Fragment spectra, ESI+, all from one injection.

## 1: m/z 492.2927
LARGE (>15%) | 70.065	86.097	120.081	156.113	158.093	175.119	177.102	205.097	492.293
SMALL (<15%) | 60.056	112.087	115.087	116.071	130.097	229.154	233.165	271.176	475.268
Assigned ions: 177.102 C10H13N2O+, 175.119 C6H15N4O2+, 120.081 C8H10N+, 86.097 C5H12N+. Ion C23H38N7O5+, likely [M+H]+ of C23H37N7O5; structure open. Retention 183 s.
Structure candidates for C23H37N7O5 [M+H]+, most likely first: CC(C)CC(NC(=O)C(Cc1ccccc1)NC(=O)CN)C(=O)NC(CCCN=C(N)N)C(=O)O, p=0.22; something else, p=0.78

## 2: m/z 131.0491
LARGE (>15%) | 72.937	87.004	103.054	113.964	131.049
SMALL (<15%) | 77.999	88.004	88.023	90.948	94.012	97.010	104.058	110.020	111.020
Composition C9H7O+; not identified further. Retention 185 s.
Structure candidates, most likely first: Cinnamic acid, O=C(O)C=Cc1ccccc1 as [M+H-H2O]+, p=0.22; Indenone, O=C1C=Cc2ccccc21 as [M+H]+, p=0.04; something else, p=0.74

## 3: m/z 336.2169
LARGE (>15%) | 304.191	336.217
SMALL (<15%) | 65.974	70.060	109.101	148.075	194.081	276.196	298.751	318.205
Fragments: 304.191 C18H26NO3+, 276.196 C17H26NO2+, 194.081 C10H12NO3+, 148.075 C9H10NO+, 109.101 C8H13+. Ion C19H30NO4+, likely [M+H]+ of C19H29NO4; structure open. Retention 245 s.
Structure candidates for C19H29NO4 [M+H]+, most likely first: CCCC(=O)C1=C(N2CCCCC2)CC(C)(C)C(C(=O)OC)C1=O, p=0.08; COC1CCC2CC3C4CC5OCOC5CC4CCN3CC2C1=O, p=0.05; methyl 7-[5-(3-oxooct-1-enyl)-1,3-oxazol-4-yl]heptanoate, CCCCCC(=O)C=Cc1ocnc1CCCCCCC(=O)OC, p=0.03; something else, p=0.84

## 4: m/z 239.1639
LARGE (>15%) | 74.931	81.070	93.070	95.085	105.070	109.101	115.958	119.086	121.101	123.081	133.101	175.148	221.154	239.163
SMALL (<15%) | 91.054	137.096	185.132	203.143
Unassigned. Retention 246 s.

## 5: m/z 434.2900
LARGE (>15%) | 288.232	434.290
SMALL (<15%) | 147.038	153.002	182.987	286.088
Composition C25H40NO5+; not identified further. Retention 278 s.

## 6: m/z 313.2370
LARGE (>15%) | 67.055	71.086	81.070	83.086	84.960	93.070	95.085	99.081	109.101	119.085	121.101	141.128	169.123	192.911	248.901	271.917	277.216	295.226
Main product ions: 295.226 C18H31O3+, 277.216 C18H29O2+, 141.128 C9H17O+, 99.081 C6H11O+, 81.070 C6H9+, 71.086 C5H11+. Composition C18H33O4+; not identified further. Retention 289 s.

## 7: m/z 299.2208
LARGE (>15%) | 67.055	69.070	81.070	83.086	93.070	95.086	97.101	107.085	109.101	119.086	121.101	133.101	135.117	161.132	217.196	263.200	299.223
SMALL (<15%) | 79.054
Fragments: 263.200 C17H27O2+, 121.101 C9H13+. Composition C17H31O4+; not identified further. Retention 305 s.

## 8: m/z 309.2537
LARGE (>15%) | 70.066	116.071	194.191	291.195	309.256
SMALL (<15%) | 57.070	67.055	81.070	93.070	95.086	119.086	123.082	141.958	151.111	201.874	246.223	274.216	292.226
Fragments: 194.191 C13H24N+, 116.071 C5H10NO2+, 70.066 C4H8N+. Ion formula probably C18H33N2O2+. Likely class: Carboxylic acids and derivatives. Retention 317 s.

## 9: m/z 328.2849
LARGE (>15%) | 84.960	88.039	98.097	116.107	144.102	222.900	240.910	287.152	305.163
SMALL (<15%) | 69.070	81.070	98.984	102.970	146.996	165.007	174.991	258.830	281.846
Peaks explained: 144.102 C7H14NO2+, 116.107 C6H14NO+, 98.097 C6H12N+, 88.039 C3H6NO2+, 81.070 C6H9+, 69.070 C5H9+. Composition C19H38NO3+; not identified further. Retention 323 s.

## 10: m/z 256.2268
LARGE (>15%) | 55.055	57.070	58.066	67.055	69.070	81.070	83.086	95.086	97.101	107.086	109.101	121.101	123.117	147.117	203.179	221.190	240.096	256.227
Peaks explained: 109.101 C8H13+, 97.101 C7H13+, 95.086 C7H11+, 83.086 C6H11+, 81.070 C6H9+, 69.070 C5H9+. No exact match. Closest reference: FA 16:1 ([M+H]+ 255.2319), shifted by +0.9952 (+N -CH). 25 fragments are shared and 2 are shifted. So [M+H]+ of C15H29NO2. Treat the relationship as a lead only. Retention 328 s.

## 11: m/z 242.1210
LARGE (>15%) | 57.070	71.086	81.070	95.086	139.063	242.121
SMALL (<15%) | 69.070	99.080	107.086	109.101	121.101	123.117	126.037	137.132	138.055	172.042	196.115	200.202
Main product ions: 95.086 C7H11+, 81.070 C6H9+, 71.086 C5H11+. Ion C12H20NO2S+; neutral C12H19NO2S, RDBE 4; structure open. Retention 329 s.

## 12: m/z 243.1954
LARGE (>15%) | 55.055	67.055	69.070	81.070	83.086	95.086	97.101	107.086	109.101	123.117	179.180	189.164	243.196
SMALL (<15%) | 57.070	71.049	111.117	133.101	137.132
Main product ions: 109.101 C8H13+, 95.086 C7H11+. Ion C14H27O3+, likely [M+H]+ of C14H26O3; structure open. Retention 331 s.
Structure candidates for C14H26O3 [M+H]+, most likely first: 13-keto myristic acid, CC(=O)CCCCCCCCCCCC(=O)O, p=0.12; something else, p=0.88

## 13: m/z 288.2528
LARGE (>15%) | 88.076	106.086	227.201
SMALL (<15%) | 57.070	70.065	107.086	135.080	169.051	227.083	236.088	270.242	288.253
Fragment formulas: 227.201 C14H27O2+, 106.086 C4H12NO2+, 88.076 C4H10NO+. C16H33NO3, seen as [M+H]+. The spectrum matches Lauryl diethanolamide, C(CO)N(CCO)C(=O)CCCCCCCCCCC (MSI level 2). The spectrum does not place double bonds or branches. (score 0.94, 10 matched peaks). Retention 335 s.

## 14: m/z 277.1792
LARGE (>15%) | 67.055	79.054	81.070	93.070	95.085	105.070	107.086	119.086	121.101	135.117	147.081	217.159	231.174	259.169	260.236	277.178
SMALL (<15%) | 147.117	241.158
Peaks explained: 259.169 C17H23O2+, 231.174 C16H23O+. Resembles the [M+H]+ spectrum of parthenolide (C=C1C(=O)OC2C1CCC(C)=CCCC1(C)OC21, m/z 249.1485); the precursor differs by +C2H4. (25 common, 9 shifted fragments) Ion C17H25O3+, neutral C17H24O3. The link is tentative. Retention 337 s.

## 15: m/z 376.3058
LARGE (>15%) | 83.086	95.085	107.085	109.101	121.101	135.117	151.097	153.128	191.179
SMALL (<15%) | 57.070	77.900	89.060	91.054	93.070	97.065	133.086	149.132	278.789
Assigned ions: 151.097 C6H15O4+, 135.117 C10H15+, 95.085 C7H11+. Ion C20H42NO5+, likely [M+NH4]+ of C20H38O5; structure open. Retention 339 s.

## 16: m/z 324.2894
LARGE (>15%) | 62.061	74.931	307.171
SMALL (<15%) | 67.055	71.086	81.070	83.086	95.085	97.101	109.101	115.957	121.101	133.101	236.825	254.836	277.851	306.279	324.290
Assigned ions: 109.101 C8H13+, 95.085 C7H11+, 62.061 C2H8NO+. Level 3: NAE 18:2 | C20H37NO2 | [M+H]+. Retention 343 s.

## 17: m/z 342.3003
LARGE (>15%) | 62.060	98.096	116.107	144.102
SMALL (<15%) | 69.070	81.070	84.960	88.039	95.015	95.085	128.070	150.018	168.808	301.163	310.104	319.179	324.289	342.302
Peaks explained: 144.102 C7H14NO2+, 116.107 C6H14NO+, 98.096 C6H12N+. Composition C20H40NO3+; not identified further. Retention 343 s.

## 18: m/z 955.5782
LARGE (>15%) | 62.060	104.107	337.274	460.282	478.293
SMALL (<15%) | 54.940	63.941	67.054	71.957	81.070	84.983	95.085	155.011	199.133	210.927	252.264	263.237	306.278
Fragment formulas: 478.293 C23H45NO7P+, 337.274 C21H37O3+, 62.060 C2H8NO+. Composition C46H89N2O14P2+; not identified further. Likely class: Glycerophospholipids. Retention 362 s.

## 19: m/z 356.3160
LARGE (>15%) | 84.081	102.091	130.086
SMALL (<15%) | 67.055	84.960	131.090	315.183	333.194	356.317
Fragments: 130.086 C6H12NO2+, 102.091 C5H12NO+, 84.081 C5H10N+. Ion C21H42NO3+, likely [M+H]+ of C21H41NO3; structure open. Retention 372 s.

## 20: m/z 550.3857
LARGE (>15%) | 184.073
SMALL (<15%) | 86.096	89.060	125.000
Fragment formulas: 184.073 C5H15NO4P+, 125.000 C2H6O4P+, 86.096 C5H12N+. [M+H]+ of LPC 20:1, C28H56NO7P. Retention 415 s.

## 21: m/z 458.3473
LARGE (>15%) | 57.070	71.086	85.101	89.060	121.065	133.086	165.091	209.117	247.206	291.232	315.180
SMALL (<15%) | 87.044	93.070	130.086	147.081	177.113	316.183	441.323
Assigned ions: 315.180 C16H27O6+, 165.091 C10H13O2+, 121.065 C8H9O+, 71.086 C5H11+. Composition C25H48NO6+; not identified further. Retention 417 s.

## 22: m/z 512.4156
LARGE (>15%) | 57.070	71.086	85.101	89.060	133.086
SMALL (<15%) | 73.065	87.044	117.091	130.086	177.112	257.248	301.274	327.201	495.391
Fragments: 133.086 C6H13O3+, 89.060 C4H9O2+, 71.086 C5H11+, 57.070 C4H9+. Composition C26H58NO8+; not identified further. Retention 428 s.

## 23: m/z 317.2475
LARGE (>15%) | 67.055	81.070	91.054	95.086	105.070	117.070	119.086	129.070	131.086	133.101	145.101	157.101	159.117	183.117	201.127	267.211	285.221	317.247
Main product ions: 285.221 C20H29O+, 131.086 C10H11+, 105.070 C8H9+. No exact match. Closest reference: FA 20:4;O ([M+H-H2O]+ 303.2319), shifted by +14.0157 (+CH2). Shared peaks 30, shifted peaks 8. That gives C21H33O2+. Reads as one more CH2 (methylated form or homolog). The scaffold is a hypothesis. Retention 447 s.

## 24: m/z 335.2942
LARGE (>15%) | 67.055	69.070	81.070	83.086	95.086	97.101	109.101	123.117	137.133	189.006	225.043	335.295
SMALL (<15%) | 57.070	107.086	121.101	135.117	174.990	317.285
Main product ions: 95.086 C7H11+, 81.070 C6H9+, 67.055 C5H7+. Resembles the [M+H-H2O]+ spectrum of FA 20:2;O (m/z 307.2632); the precursor differs by +C2H4. 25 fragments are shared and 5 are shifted. That gives C22H39O2+. Suggests C2H4 more (chain two carbons longer, or two methyls). The link is tentative. Retention 451 s.

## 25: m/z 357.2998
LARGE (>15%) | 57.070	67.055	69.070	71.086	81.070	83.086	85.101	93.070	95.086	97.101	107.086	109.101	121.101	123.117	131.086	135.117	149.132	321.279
Fragments: 109.101 C8H13+, 95.086 C7H11+, 81.070 C6H9+, 69.070 C5H9+, 67.055 C5H7+, 57.070 C4H9+. Ion C21H41O4+, likely [M+H]+ of C21H40O4; structure open. Likely class: Fatty Acyls. Retention 455 s.
Structure candidates for C21H40O4 [M+H]+, most likely first: Japanic acid, O=C(O)CCCCCCCCCCCCCCCCCCCC(=O)O, p=0.46; something else, p=0.54

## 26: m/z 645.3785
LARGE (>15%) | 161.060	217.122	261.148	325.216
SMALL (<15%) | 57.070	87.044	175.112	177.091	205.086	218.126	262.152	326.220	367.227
No annotation. Retention 482 s.

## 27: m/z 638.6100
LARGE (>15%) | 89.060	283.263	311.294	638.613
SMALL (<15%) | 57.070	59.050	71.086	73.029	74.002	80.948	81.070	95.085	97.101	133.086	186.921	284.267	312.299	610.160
Composition C40H80NO4+; not identified further. Retention 528 s.

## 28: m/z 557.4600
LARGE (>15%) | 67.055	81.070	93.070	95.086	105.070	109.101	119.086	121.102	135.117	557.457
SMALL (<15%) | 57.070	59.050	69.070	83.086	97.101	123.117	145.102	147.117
Formula C33H64O4S ([M+H]+), rings plus double bonds: 2. No structure assigned. Retention 554 s.

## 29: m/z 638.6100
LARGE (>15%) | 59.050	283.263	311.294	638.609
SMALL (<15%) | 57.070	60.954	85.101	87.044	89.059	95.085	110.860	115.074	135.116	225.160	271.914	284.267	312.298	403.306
Peaks explained: 311.294 C20H39O2+, 283.263 C18H35O2+, 59.050 C3H7O+. Composition C40H80NO4+; not identified further. Retention 561 s.

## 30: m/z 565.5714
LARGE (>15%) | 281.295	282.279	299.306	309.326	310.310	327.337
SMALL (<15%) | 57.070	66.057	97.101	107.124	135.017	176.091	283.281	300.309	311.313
Unknown. Retention 564 s.

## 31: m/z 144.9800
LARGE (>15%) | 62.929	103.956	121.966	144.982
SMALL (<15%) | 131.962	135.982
Not annotated. Retention 645 s.

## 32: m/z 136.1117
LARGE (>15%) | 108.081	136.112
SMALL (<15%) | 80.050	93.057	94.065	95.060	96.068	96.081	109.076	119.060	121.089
Peaks explained: 108.081 C7H10N+, 96.081 C6H10N+. Composition C9H14N+; not identified further. Retention 707 s.

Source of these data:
Organism or sample type: Mus musculus
Acquired on: Q Exactive
Study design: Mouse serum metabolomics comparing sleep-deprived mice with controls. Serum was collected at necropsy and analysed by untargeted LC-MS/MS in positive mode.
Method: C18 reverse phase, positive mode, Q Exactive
Strain: C57BL/6N
Extract: methanol-water (4:1)
Treatment: sleep deprivation
Material: serum
Dataset: ONR Primary - plasma
Keywords: sleep, GNPS, plasma, metabolomics
Repository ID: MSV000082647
